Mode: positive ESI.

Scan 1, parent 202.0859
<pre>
  142.0652/5 "C10H8N+ (loss of C2H4O2)"
  143.0729/10
  144.0450/3
  145.0522/10
  156.1379/5
  160.0755/100 "C10H10NO+ (loss of C2H2O)"
  170.0596/11 "C11H8NO+ (loss of CH4O)"
  202.0862/20 "C12H12NO2+ (precursor)"
</pre>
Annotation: Ion formula C12H12NO2+; adduct and structure open. Estimated probability 1.00. Elutes at 229 s.

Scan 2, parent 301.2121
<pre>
  67.0542/4
  70.0649/4 "C4H8N+"
  81.0696/3
  82.0651/12 "C5H8N+"
  84.0806/100 "C5H10N+"
  86.0962/5 "C5H12N+"
  95.0851/3
  126.0911/7 "C7H12NO+"
  128.0703/25 "C6H10NO2+"
  130.0859/20 "C6H12NO2+"
  130.1225/5 "C7H16NO+"
  142.0859/4
  168.1377/4 "C10H18NO+"
  196.1693/63 "C12H22NO+"
  241.1896/10
  259.2006/8 "C13H27N2O3+ (loss of C2H2O)"
  283.1062/5
  301.2113/94 "C15H29N2O4+ (precursor)"
</pre>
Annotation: C15H29N2O4+; most likely C15H28N2O4 as [M+H]+. No structure assigned. Estimated probability 0.91. Elutes at 236 s.
Chance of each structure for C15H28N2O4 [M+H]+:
  CCCCCCC(=O)NCCCCC(NC(C)=O)C(=O)O (in silico) (0.18)
  CCCCCCC(=O)NC(CCCCNC(C)=O)C(=O)O (in silico) (0.04)
  not listed (0.78)

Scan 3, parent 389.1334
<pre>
  72.0807/8 "C4H10N+"
  86.0964/4 "C5H12N+"
  122.0602/6 "C7H8NO+"
  126.0549/9 "C6H8NO2+"
  136.0392/19 "C7H6NO2+"
  150.0549/10 "C8H8NO2+"
  152.0708/5 "C8H10NO2+"
  164.0340/67 "C8H6NO3+"
  173.1284/12
  178.0498/15 "C9H8NO3+"
  201.1234/6
  224.0550/100 "C10H10NO5+"
  389.1338/10 "C19H21N2O7+ (precursor)"
</pre>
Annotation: C19H21N2O7+; most likely C19H20N2O7 as [M+H]+. No structure assigned. Estimated probability 0.95. Elutes at 230 s.

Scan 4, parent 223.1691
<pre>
  55.0544/7 "C4H7+"
  67.0542/25 "C5H7+"
  69.0698/6 "C5H9+"
  71.0491/3
  79.0541/7 "C6H7+"
  81.0697/60 "C6H9+"
  83.0853/5 "C6H11+"
  93.0698/13 "C7H9+"
  95.0854/100 "C7H11+"
  107.0854/36 "C8H11+"
  109.1011/32 "C8H13+"
  121.1011/11 "C9H13+"
  123.1167/23 "C9H15+"
  163.1478/21 "C12H19+ (loss of C2H4O2)"
  177.1636/4 "C13H21+ (loss of CH2O2)"
  187.1480/5 "C14H19+ (loss of 2 H2O)"
  205.1585/9 "C14H21O+ (loss of H2O)"
  223.1687/37 "C14H23O2+ (precursor)"
</pre>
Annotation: Ion formula C14H23O2+; adduct and structure open. Estimated probability 1.00. Elutes at 240 s.

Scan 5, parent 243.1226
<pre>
  67.0541/6 "C5H7+"
  79.0541/4 "C6H7+"
  105.0697/7 "C8H9+"
  109.0283/4 "C6H5O2+"
  117.0698/11 "C9H9+"
  119.0854/100 "C9H11+"
  125.0596/14 "C7H9O2+"
  133.1010/26 "C10H13+"
  137.0960/28 "C9H13O+"
  143.0855/5 "C11H11+"
  147.0802/7 "C10H11O+ (loss of C2H8O4)"
  161.0959/40 "C11H13O+ (loss of CH6O4)"
  165.0908/36 "C10H13O2+ (loss of C2H6O3)"
  179.1064/68 "C11H15O2+ (loss of CH2O2 + H2O)"
  189.0908/15 "C12H13O2+ (loss of 3 H2O)"
  207.1013/30 "C12H15O3+ (loss of 2 H2O)"
  225.1117/24 "C12H17O4+ (loss of H2O)"
  243.1230/11 "C12H19O5+ (precursor)"
</pre>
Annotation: Ion formula C12H19O5+; adduct and structure open. Estimated probability 1.00. Elutes at 242 s.

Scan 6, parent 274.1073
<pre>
  79.0541/2
  95.0491/2
  97.0282/3
  103.0542/5 "C8H7+"
  107.0489/2
  109.0519/3
  110.0360/3
  121.0282/5 "C7H5O2+"
  123.0441/3
  126.0548/8 "C6H8NO2+"
  136.0393/8 "C7H6NO2+"
  137.0467/8 "C7H7NO2+•"
  167.0331/3
  183.0803/2
  201.0903/14 "C13H13O2+ (loss of C2H3NO2)"
  211.0750/4 "C14H11O2+ (loss of CH5NO2)"
  228.1014/73 "C14H14NO2+ (loss of CH2O2)"
  274.1069/100 "C15H16NO4+ (precursor)"
</pre>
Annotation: C15H16NO4+; most likely C15H15NO4 as [M+H]+. No structure assigned. Estimated probability 0.97. Elutes at 238 s.

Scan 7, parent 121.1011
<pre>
  55.0544/6 "C4H7+ (loss of C5H6)"
  67.0542/37 "C5H7+ (loss of C4H6)"
  79.0541/71 "C6H7+ (loss of C3H6)"
  93.0697/75 "C7H9+ (loss of C2H4)"
  95.0489/4
  121.1010/100 "C9H13+ (precursor)"
</pre>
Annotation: Ion formula C9H13+; adduct and structure open. Estimated probability 1.00. Elutes at 239 s.

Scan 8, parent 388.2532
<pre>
  87.0438/4 "C4H7O2+"
  89.0595/100 "C4H9O2+ (piece *CCOCCO)"
  107.0698/4 "C4H11O3+ (piece *OCCOCCO)"
  133.0858/55 "C6H13O3+ (piece *CCOCCOCCO)"
  177.1119/23 "C8H17O4+ (piece *CCOCCOCCOCCO)"
  221.1377/3
  283.1747/4
  371.2265/42 "C16H35O9+ (loss of NH3)"
</pre>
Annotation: [M+NH4]+ of C16H34O9: Octaethylene glycol, OCCOCCOCCOCCOCCOCCOCCOCCO. Estimated probability 0.92. Elutes at 231 s.
Chance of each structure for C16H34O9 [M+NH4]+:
  Octaethylene glycol, OCCOCCOCCOCCOCCOCCOCCOCCO (0.92)
  not listed (0.08)

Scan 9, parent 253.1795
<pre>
  67.0542/25 "C5H7+"
  69.0698/22 "C5H9+"
  81.0698/56 "C6H9+"
  93.0697/20 "C7H9+"
  95.0854/100 "C7H11+"
  105.0698/15 "C8H9+"
  107.0854/39 "C8H11+"
  109.1011/53 "C8H13+"
  119.0854/30 "C9H11+"
  121.1010/14 "C9H13+"
  133.1011/20 "C10H13+"
  135.1166/13 "C10H15+"
  175.1480/17 "C13H19+ (loss of C2H6O3)"
  191.1429/15 "C13H19O+ (loss of C2H6O2)"
  217.1583/18 "C15H21O+ (loss of 2 H2O)"
  223.1689/36 "C14H23O2+ (loss of CH2O)"
  235.1688/60 "C15H23O2+ (loss of H2O)"
  253.1792/17 "C15H25O3+ (precursor)"
</pre>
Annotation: C15H25O3+; most likely C15H24O3 as [M+H]+. No structure assigned. Estimated probability 0.87. Elutes at 240 s.

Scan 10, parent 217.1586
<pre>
  81.0697/8 "C6H9+"
  91.0540/12 "C7H7+"
  93.0696/6 "C7H9+"
  105.0698/16 "C8H9+"
  119.0854/100 "C9H11+ (loss of C6H10O)"
  131.0852/11 "C10H11+ (loss of C5H10O)"
  133.1011/61 "C10H13+ (loss of C5H8O)"
  143.0854/7 "C11H11+ (loss of C4H10O)"
  145.1010/19 "C11H13+ (loss of C4H8O)"
  147.1166/8 "C11H15+ (loss of C4H6O)"
  157.1010/14 "C12H13+ (loss of C3H8O)"
  158.1090/6
  159.1166/7 "C12H15+ (loss of C3H6O)"
  171.1168/7 "C13H15+ (loss of C2H6O)"
  173.1323/70 "C13H17+ (loss of C2H4O)"
  189.1635/6 "C14H21+ (loss of CO)"
  199.1485/16 "C15H19+ (loss of H2O)"
  217.1583/80 "C15H21O+ (precursor)"
</pre>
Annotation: Ion formula C15H21O+; adduct and structure open. Estimated probability 1.00. May be an in-source fragment of scan 9. Elutes at 241 s.

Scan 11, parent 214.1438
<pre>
  55.0543/8 "C4H7+"
  62.0601/11 "C2H8NO+"
  67.0542/3
  69.0698/3 "C5H9+"
  70.0650/5 "C4H8N+"
  79.0540/8 "C6H7+"
  81.0696/3 "C6H9+"
  83.0852/4 "C6H11+"
  97.1010/4 "C7H13+"
  98.0599/4 "C5H8NO+"
  100.0390/3 "C4H6NO2+"
  107.0852/5 "C8H11+"
  114.0660/14
  124.1119/12 "C8H14N+ (loss of C3H6O3)"
  168.1384/4 "C10H18NO+ (loss of CH2O2)"
  170.1166/4 "C9H16NO2+ (loss of C2H4O)"
  196.1329/68 "C11H18NO2+ (loss of H2O)"
  214.1431/100 "C11H20NO3+ (precursor)"
</pre>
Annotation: Ion formula C11H20NO3+; adduct and structure open. Estimated probability 0.99. Elutes at 237 s.

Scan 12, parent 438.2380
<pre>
  72.0806/25 "C4H10N+"
  119.0490/21 "C8H7O+"
  147.0438/100 "C9H7O2+"
  203.1171/5 "C12H15N2O+"
  204.1015/50 "C12H14NO2+"
  221.1283/4 "C12H17N2O2+"
  274.1903/5 "C16H24N3O+"
  275.1744/7 "C16H23N2O2+"
  292.2014/30 "C16H26N3O2+"
  438.2374/42 "C25H32N3O4+ (precursor)"
</pre>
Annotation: Tentative: Dicoumaroyl Spermidine (C25H31N3O4, [M+H]+), O=C(C=Cc1ccc(O)cc1)NCCCCNCCCNC(=O)C=Cc1ccc(O)cc1, or a close isomer. Elutes at 239 s.

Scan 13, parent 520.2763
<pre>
  70.0651/100 "C4H8N+"
  72.0807/25 "C4H10N+"
  84.0806/7 "C5H10N+"
  86.0963/6 "C5H12N+"
  91.0692/5
  110.0715/5 "C5H8N3+"
  120.0806/61 "C8H10N+"
  143.1178/13 "C7H15N2O+"
  171.1123/10 "C8H15N2O2+"
  203.1024/75 "C8H15N2O4+"
  245.1270/3
  318.1807/5 "C17H24N3O3+"
  350.1709/19 "C17H24N3O5+"
</pre>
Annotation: C25H38N5O7+; most likely C25H37N5O7 as [M+H]+. No structure assigned. Estimated probability 1.00. Elutes at 235 s.
Chance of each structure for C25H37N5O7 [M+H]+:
  CC(N)C(=O)NC(C(=O)NC(Cc1ccccc1)C(=O)N1CCCC1C(=O)NC(CO)C(=O)O)C(C)C (in silico) (0.14)
  not listed (0.86)

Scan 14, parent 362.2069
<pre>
  70.0651/28 "C4H8N+"
  72.0807/22 "C4H10N+"
  100.0755/10 "C5H10NO+"
  103.0539/4
  116.0705/59 "C5H10NO2+"
  120.0806/100 "C8H10N+"
  131.0490/6 "C9H7O+"
  201.1385/8 "C13H17N2+"
  202.1225/3
  219.1490/12 "C13H19N2O+"
  230.1170/7 "C14H16NO2+"
  247.1436/41 "C14H19N2O2+"
  263.1384/19 "C14H19N2O3+ (loss of C5H9NO)"
  362.2068/10 "C19H28N3O4+ (precursor)"
</pre>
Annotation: C19H28N3O4+; most likely C19H27N3O4 as [M+H]+. No structure assigned. Likely class: Carboxylic acids and derivatives. Estimated probability 1.00. Elutes at 238 s.
Chance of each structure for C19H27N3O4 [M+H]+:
  NCCCCC(=O)NC(Cc1ccccc1)C(=O)N1CCCC1C(=O)O (in silico) (0.17)
  Val-Phe-Pro, CC(C)C(N)C(=O)NC(Cc1ccccc1)C(=O)N1CCCC1C(=O)O (0.04)
  not listed (0.79)

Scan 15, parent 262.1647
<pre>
  79.0540/3
  93.0699/5 "C7H9+"
  119.0854/8 "C9H11+"
  121.1010/100 "C9H13+"
  135.1166/7 "C10H15+"
  145.1012/6 "C11H13+"
  149.0960/5 "C10H13O+"
  163.1115/23 "C11H15O+ (loss of CH9NO4)"
  181.1220/15 "C11H17O2+ (loss of CH7NO3)"
  191.1064/21 "C12H15O2+ (loss of H9NO3)"
  209.1169/13 "C12H17O3+ (loss of 2 H2O + NH3)"
  227.1272/57 "C12H19O4+ (loss of H2O + NH3)"
</pre>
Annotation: Ion formula C12H24NO5+; adduct and structure open. Estimated probability 1.00. Elutes at 238 s.

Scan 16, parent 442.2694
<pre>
  70.0651/36 "C4H8N+"
  72.0807/81 "C4H10N+"
  84.0807/17 "C5H10N+"
  86.0961/14 "C5H12N+"
  100.0756/6 "C5H10NO+"
  107.0490/80 "C7H7O+"
  110.0712/11 "C5H8N3+"
  112.1119/6 "C7H14N+"
  116.0705/8 "C5H10NO2+"
  120.0806/15 "C8H10N+"
  149.0598/7 "C9H9O2+"
  200.1401/7
  205.1330/20 "C12H17N2O+"
  206.1173/97 "C12H16NO2+"
  220.1333/8 "C13H18NO2+"
  229.1544/7 "C11H21N2O3+"
  425.2431/8 "C25H33N2O4+ (loss of NH3)"
  442.2693/100 "C25H36N3O4+ (precursor)"
</pre>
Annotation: C25H36N3O4+; most likely C25H35N3O4 as [M+H]+. No structure assigned. Estimated probability 0.95. Elutes at 233 s.
Chance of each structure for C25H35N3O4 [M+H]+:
  NCCCCN(CCCNC(=O)CCc1ccc(O)cc1)C(=O)CCc1ccc(O)cc1 (in silico) (0.17)
  O=C(CCc1ccc(O)cc1)NCCCCNCCCNC(=O)CCc1ccc(O)cc1 (in silico) (0.03)
  not listed (0.80)

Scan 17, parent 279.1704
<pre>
  69.0699/13 "C5H9+"
  84.0806/6 "C5H10N+"
  86.0963/100 "C5H12N+"
  120.0807/13 "C8H10N+"
  124.0871/6
  149.0233/9 "C8H5O3+"
  166.0860/7 "C9H12NO2+"
  204.0441/5
  279.1704/11 "C15H23N2O3+ (precursor)"
</pre>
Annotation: C15H23N2O3+; most likely C15H22N2O3 as [M+H]+. No structure assigned. Estimated probability 0.96. Elutes at 236 s.
Chance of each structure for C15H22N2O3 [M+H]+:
  H-Ile-Phe, CCC(C)C(N)C(=O)NC(Cc1ccccc1)C(=O)O (0.17)
  H-Leu-Phe-OH, CC(C)CC(N)C(=O)NC(Cc1ccccc1)C(=O)O (0.06)
  not listed (0.77)

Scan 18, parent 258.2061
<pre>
  55.0544/2 "C4H7+"
  58.0653/3 "C3H8N+"
  67.0542/4 "C5H7+"
  69.0698/3 "C5H9+"
  70.0651/15 "C4H8N+"
  81.0697/9 "C6H9+"
  95.0854/7 "C7H11+"
  105.0696/2
  109.1011/2
  222.1848/17 "C14H24NO+ (loss of 2 H2O)"
  240.1953/51 "C14H26NO2+ (loss of H2O)"
  258.2058/100 "C14H28NO3+ (precursor)"
</pre>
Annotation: C14H28NO3+; most likely C14H27NO3 as [M+H]+. No structure assigned. Estimated probability 0.99. Elutes at 233 s.
Chance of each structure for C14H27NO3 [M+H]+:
  CC1NC(CCCCCCCC(=O)O)CCC1O (0.46)
  not listed (0.54)

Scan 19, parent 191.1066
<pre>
  67.0542/16 "C5H7+"
  79.0541/25 "C6H7+"
  81.0697/9 "C6H9+"
  93.0697/28 "C7H9+ (loss of C5H6O2)"
  95.0489/4
  105.0697/7 "C8H9+ (loss of C4H6O2)"
  107.0853/19 "C8H11+ (loss of C4H4O2)"
  117.0697/10 "C9H9+ (loss of C3H6O2)"
  119.0853/31 "C9H11+ (loss of C3H4O2)"
  121.1010/9 "C9H13+ (loss of C3H2O2)"
  131.0853/37 "C10H11+ (loss of C2H4O2)"
  135.1166/42 "C10H15+ (loss of C2O2)"
  145.1009/30 "C11H13+ (loss of CH2O2)"
  147.0803/4 "C10H11O+ (loss of C2H4O)"
  149.0959/20 "C10H13O+ (loss of C2H2O)"
  163.1114/100 "C11H15O+ (loss of CO)"
  173.0960/6 "C12H13O+ (loss of H2O)"
  191.1061/32 "C12H15O2+ (precursor)"
</pre>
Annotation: Ion formula C12H15O2+; adduct and structure open. Estimated probability 1.00. Elutes at 239 s.

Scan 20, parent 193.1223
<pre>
  79.0541/7 "C6H7+"
  93.0698/4 "C7H9+"
  105.0698/26 "C8H9+ (loss of C4H8O2)"
  107.0854/18 "C8H11+ (loss of C4H6O2)"
  119.0854/7 "C9H11+ (loss of C3H6O2)"
  121.1011/5 "C9H13+ (loss of C3H4O2)"
  131.0854/7 "C10H11+ (loss of C2H6O2)"
  133.1010/100 "C10H13+ (loss of C2H4O2)"
  147.1166/38 "C11H15+ (loss of CH2O2)"
  151.1115/3
  165.1271/7 "C11H17O+ (loss of CO)"
  175.1114/12 "C12H15O+ (loss of H2O)"
  193.1220/28 "C12H17O2+ (precursor)"
</pre>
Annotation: Ion formula C12H17O2+; adduct and structure open. Estimated probability 1.00. Elutes at 242 s.

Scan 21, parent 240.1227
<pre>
  53.0388/3 "C4H5+"
  55.0544/3 "C4H7+"
  60.0444/3 "C2H6NO+"
  69.0698/7 "C5H9+"
  73.0281/7 "C3H5O2+"
  76.9789/11
  81.0333/5 "C5H5O+"
  98.9994/4
  126.0548/44 "C6H8NO2+"
  134.9760/3
  138.0549/11 "C7H8NO2+"
  145.0050/7
  152.0703/6 "C8H10NO2+ (loss of C4H8O2)"
  180.1014/6 "C10H14NO2+ (loss of C2H4O2)"
  180.9814/25
  194.1175/36 "C11H16NO2+ (loss of CH2O2)"
  222.0078/4
  240.1224/100 "C12H18NO4+ (precursor)"
</pre>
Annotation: C12H18NO4+; most likely C12H17NO4 as [M+H]+. No structure assigned. Estimated probability 0.91. Elutes at 231 s.
Chance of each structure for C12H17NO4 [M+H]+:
  Cc1c(O)c(=O)ccn1C(CC(C)C)C(=O)O (0.14)
  Cc1cc(O)cc(=O)n1C(CC(C)C)C(=O)O (0.10)
  CCC(C)C(C(=O)O)n1ccc(=O)c(O)c1C (0.04)
  not listed (0.72)

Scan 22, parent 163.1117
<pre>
  55.0545/3 "C4H7+"
  67.0542/11 "C5H7+ (loss of C6H8O)"
  69.0698/3 "C5H9+ (loss of C6H6O)"
  79.0540/31 "C6H7+ (loss of C5H8O)"
  81.0697/13 "C6H9+ (loss of C5H6O)"
  93.0697/42 "C7H9+ (loss of C4H6O)"
  95.0490/4 "C6H7O+ (loss of C5H8)"
  97.0648/2 "C6H9O+ (loss of C5H6)"
  105.0694/6 "C8H9+ (loss of C3H6O)"
  107.0491/3 "C7H7O+ (loss of C4H8)"
  107.0853/22 "C8H11+ (loss of C3H4O)"
  117.0695/10 "C9H9+ (loss of C2H6O)"
  119.0854/44 "C9H11+ (loss of C2H4O)"
  121.1008/14 "C9H13+ (loss of C2H2O)"
  135.0805/2 "C9H11O+ (loss of C2H4)"
  135.1166/39 "C10H15+ (loss of CO)"
  145.1009/17 "C11H13+ (loss of H2O)"
  163.1115/100 "C11H15O+ (precursor)"
</pre>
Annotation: Ion formula C11H15O+; adduct and structure open. Estimated probability 1.00. Possibly an in-source product of scan 19. Elutes at 238 s.

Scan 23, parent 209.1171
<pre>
  67.0542/12 "C5H7+"
  79.0541/24 "C6H7+"
  81.0697/8 "C6H9+"
  93.0697/29 "C7H9+"
  105.0696/6 "C8H9+"
  107.0853/17 "C8H11+"
  117.0699/6 "C9H9+ (loss of C3H8O3)"
  119.0854/24 "C9H11+ (loss of C3H6O3)"
  121.1010/72 "C9H13+ (loss of C3H4O3)"
  131.0854/21 "C10H11+ (loss of C2H6O3)"
  135.1166/38 "C10H15+ (loss of C2H2O3)"
  145.1010/27 "C11H13+ (loss of CH2O2 + H2O)"
  147.0803/5 "C10H11O+ (loss of C2H6O2)"
  149.0960/30 "C10H13O+ (loss of C2H4O2)"
  163.1114/100 "C11H15O+ (loss of CH2O2)"
  167.1062/6 "C10H15O2+ (loss of C2H2O)"
  191.1064/67 "C12H15O2+ (loss of H2O)"
  209.1167/16 "C12H17O3+ (precursor)"
</pre>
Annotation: Ion formula C12H17O3+; adduct and structure open. Estimated probability 1.00. Elutes at 239 s.

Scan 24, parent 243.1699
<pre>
  58.0653/25
  67.0544/4
  70.0651/88 "C4H8N+"
  84.0445/4
  84.0808/4 "C5H10N+"
  86.0963/41 "C5H12N+"
  119.0856/3
  123.1172/4
  128.0707/12
  130.0861/100 "C6H12NO2+"
  170.1175/3
  197.1080/8
  225.0700/3
  243.1702/26 "C12H23N2O3+ (precursor)"
</pre>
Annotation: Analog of diprotin A (CCC(C)C(N)C(=O)N1CCCC1C(=O)NC(C(=O)O)C(C)CC); mass difference -99.0684, -C5H9NO. 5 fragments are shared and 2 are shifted. So [M+H]+ of C12H22N2O3. Most simply a valine-size residue removed, position undetermined. The link is tentative. Elutes at 233 s.

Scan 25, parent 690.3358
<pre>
  61.0108/4
  70.0651/81 "C4H8N+"
  84.0808/4 "C5H10N+"
  86.0964/11 "C5H12N+"
  104.0527/5 "C4H10NS+"
  116.0707/16 "C5H10NO2+"
  120.0806/4
  164.0712/9 "C9H10NO2+"
  182.0634/6 "C9H12NOS+"
  200.0925/4
  212.0732/10 "C10H14NO2S+"
  213.1230/100 "C10H17N2O3+"
  230.0829/4
  248.0948/6 "C10H18NO4S+"
  301.1206/6
  311.1060/5
  329.1144/5
  424.1882/5 "C20H30N3O5S+"
</pre>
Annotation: C30H52N5O11S+; most likely C30H51N5O11S as [M+H]+. No structure assigned. Estimated probability 0.91. Elutes at 241 s.
Chance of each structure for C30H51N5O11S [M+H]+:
  CSCCC(NCC(=O)C(O)C(O)C(O)CO)C(=O)NC(C)C(=O)NC(CC(C)C)C(=O)N1CCCC1C(=O)N1CCCC1C(=O)O (in silico) (0.20)
  not listed (0.80)

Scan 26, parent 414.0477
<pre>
  57.0336/18 "C3H5O+"
  70.0650/8
  72.0807/7
  76.9786/9 "C2H2ClO+"
  81.0335/14 "C5H5O+"
  85.0283/93 "C4H5O2+"
  90.9942/8 "C3H4ClO+"
  96.0442/7
  121.0048/18 "C4H6ClO2+"
  127.0386/6 "C6H7O3+"
  145.0052/10 "C6H6ClO2+"
  163.0155/15 "C6H8ClO3+"
  180.9814/22 "C6H7Cl2O2+"
  198.0527/7 "C6H13ClNO4+"
  198.9921/100 "C6H9Cl2O3+"
  216.0182/17 "C6H12Cl2NO3+"
  216.0631/11 "C6H15ClNO5+"
  234.0293/12 "C6H14Cl2NO4+"
</pre>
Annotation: Ion formula C12H23Cl3NO8+; adduct and structure open. Estimated probability 1.00. Elutes at 234 s.

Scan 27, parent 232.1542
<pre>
  55.0544/13 "C4H7+"
  62.0601/33 "C2H8NO+"
  67.0542/3
  69.0698/4 "C5H9+"
  79.0541/6 "C6H7+"
  81.0698/6 "C6H9+"
  83.0853/8 "C6H11+"
  86.0962/9 "C5H12N+"
  97.1010/10 "C7H13+"
  101.0230/3
  107.0855/4 "C8H11+"
  124.1119/7 "C8H14N+"
  125.0959/6 "C8H13O+"
  170.1171/4
  186.1123/3
  196.1329/46 "C11H18NO2+ (loss of 2 H2O)"
  214.1433/100 "C11H20NO3+ (loss of H2O)"
  232.1548/6 "C11H22NO4+ (precursor)"
</pre>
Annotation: Ion formula C11H22NO4+; adduct and structure open. Estimated probability 1.00. Elutes at 237 s.

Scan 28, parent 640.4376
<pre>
  70.0651/53 "C4H8N+"
  72.0807/40 "C4H10N+"
  84.0807/17 "C5H10N+"
  86.0963/95 "C5H12N+"
  101.1072/3
  129.1023/12 "C6H13N2O+"
  130.0863/9 "C6H12NO2+"
  143.1178/56 "C7H15N2O+"
  147.1126/14 "C6H15N2O2+"
  171.1126/49 "C8H15N2O2+"
  226.1551/7 "C11H20N3O2+"
  239.1753/5 "C13H23N2O2+"
  244.1651/47 "C11H22N3O3+"
  284.1964/26 "C14H26N3O3+"
  357.2484/4 "C17H33N4O4+"
  369.2854/3
  397.2796/6 "C20H37N4O4+"
  640.4379/100 "C31H58N7O7+ (precursor)"
</pre>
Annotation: C31H58N7O7+; most likely C31H57N7O7 as [M+H]+. No structure assigned. Estimated probability 1.00. Elutes at 229 s.

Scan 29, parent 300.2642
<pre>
  57.0701/3 "C4H9+"
  58.0652/3
  71.0491/4 "C4H7O+"
  72.0806/5 "C4H10N+"
  85.0647/6 "C5H9O+"
  100.0753/6 "C5H10NO+"
  112.1120/2
  114.0912/3 "C6H12NO+"
  128.1069/66 "C7H14NO+"
  142.1225/54 "C8H16NO+"
  156.1381/4 "C9H18NO+"
  300.2639/100 "C16H34N3O2+ (precursor)"
</pre>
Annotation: Ion formula C16H34N3O2+; adduct and structure open. Estimated probability 0.92. Elutes at 240 s.

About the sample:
Organism: Mus musculus
Instrument: Q Exactive
Sample: extract: 70% methanol; material: cecum
Study: BAAT knockout mouse metabolome
